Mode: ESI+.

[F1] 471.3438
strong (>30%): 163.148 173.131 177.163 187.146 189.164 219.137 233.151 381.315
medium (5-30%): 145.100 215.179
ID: Ion formula C30H47O4+; adduct and structure open. Confidence 0.98. Retention 520 s.
Ranked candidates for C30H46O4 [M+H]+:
C=C(C)C1CCC2(C(=O)O)CCC3(C)C(CCC4C5(C)CCC(=O)C(C)(C)C5C(O)CC43C)C12 (7%)
CC12CC(OC1=O)C1(C)CCC3(C)C(=CCC4C5(C)CCC(O)C(C)(CO)C5CCC43C)C1C2 (4%)
something else (89%)
Peak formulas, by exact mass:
381.315 = C27H41O+
233.151 = C15H21O2+
219.137 = C14H19O2+
215.179 = C16H23+
189.164 = C14H21+
187.146 = C14H19+
177.163 = C13H21+
173.131 = C13H17+
163.148 = C12H19+
145.100 = C11H13+

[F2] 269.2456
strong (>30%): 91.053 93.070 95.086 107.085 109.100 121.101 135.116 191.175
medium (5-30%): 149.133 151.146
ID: Ion formula C17H33O2+; adduct and structure open. Confidence 0.97. Retention 544 s.
Peak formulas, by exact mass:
151.146 = C11H19+
135.116 = C10H15+
121.101 = C9H13+
109.100 = C8H13+
107.085 = C8H11+
95.086 = C7H11+
93.070 = C7H9+
91.053 = C7H7+

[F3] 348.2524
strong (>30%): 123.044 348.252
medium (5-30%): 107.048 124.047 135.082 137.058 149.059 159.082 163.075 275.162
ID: Ion formula C21H34NO3+; adduct and structure open. Confidence 0.98. Retention 511 s.
Peak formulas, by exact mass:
348.252 = C21H34NO3+ precursor
275.162 = C17H23O3+
163.075 = C10H11O2+
149.059 = C9H9O2+
137.058 = C8H9O2+
123.044 = C7H7O2+
107.048 = C7H7O+

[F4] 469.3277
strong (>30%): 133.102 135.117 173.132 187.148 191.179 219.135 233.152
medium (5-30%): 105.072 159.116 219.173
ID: Ion formula C30H45O4+; adduct and structure open. Confidence 1.00. Retention 528 s.
Peak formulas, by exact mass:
233.152 = C15H21O2+
219.173 = C15H23O+
219.135 = C14H19O2+
191.179 = C14H23+
187.148 = C14H19+
173.132 = C13H17+
159.116 = C12H15+
135.117 = C10H15+
133.102 = C10H13+

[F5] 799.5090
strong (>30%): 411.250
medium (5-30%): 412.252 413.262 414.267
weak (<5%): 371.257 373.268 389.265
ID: Ion formula C48H72NaO8+; adduct and structure open. Confidence 1.00. Retention 480 s.
Peak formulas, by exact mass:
413.262 = C24H38NaO4+

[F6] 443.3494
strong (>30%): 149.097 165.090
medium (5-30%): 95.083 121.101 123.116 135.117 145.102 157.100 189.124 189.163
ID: Ion formula C29H47O3+; adduct and structure open. Confidence 0.95. Retention 549 s.
Peak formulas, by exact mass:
189.163 = C14H21+
165.090 = C10H13O2+
157.100 = C12H13+
149.097 = C10H13O+
135.117 = C10H15+
123.116 = C9H15+
121.101 = C9H13+

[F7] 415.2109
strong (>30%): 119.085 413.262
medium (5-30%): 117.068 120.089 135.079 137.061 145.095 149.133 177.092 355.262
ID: Ion formula C24H31O6+; adduct and structure open. Confidence 0.91. Retention 485 s.
Peak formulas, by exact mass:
149.133 = C11H17+
135.079 = C9H11O+
119.085 = C9H11+
117.068 = C9H9+

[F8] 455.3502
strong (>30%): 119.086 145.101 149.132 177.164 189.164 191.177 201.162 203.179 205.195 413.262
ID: Ion formula C30H47O3+; adduct and structure open. Confidence 0.99. Retention 493 s.
Ranked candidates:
Betulonic acid, C=C(C)C1CCC2(C(=O)O)CCC3(C)C(CCC4C5(C)CCC(=O)C(C)(C)C5CCC43C)C12 as [M+H]+ (7%)
Corosolic acid, CC1CCC2(C(=O)O)CCC3(C)C(=CCC4C5(C)CC(O)C(O)C(C)(C)C5CCC43C)C2C1C as [M+H-H2O]+ (4%)
3-Hydroxy-11-ursen-28,13-olide, CC1CCC23CCC4(C)C5(C)CCC6C(C)(C)C(O)CCC6(C)C5C=CC4(OC2=O)C3C1C as [M+H]+ (4%)
Abruslactone A, CC12CC(OC1=O)C1(C)CCC3(C)C(=CCC4C5(C)CCC(O)C(C)(C)C5CCC43C)C1C2 as [M+H]+ (3%)
something else (82%)
Peak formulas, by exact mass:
205.195 = C15H25+
203.179 = C15H23+
201.162 = C15H21+
191.177 = C14H23+
189.164 = C14H21+
177.164 = C13H21+
149.132 = C11H17+
145.101 = C11H13+
119.086 = C9H11+

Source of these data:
Source: Homo sapiens
Instrument: maXis
Study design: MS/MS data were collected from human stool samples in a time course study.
Method: maXis instrument, MS/MS
Material: stool
Study: Human Stool Study from Human Stool
MassIVE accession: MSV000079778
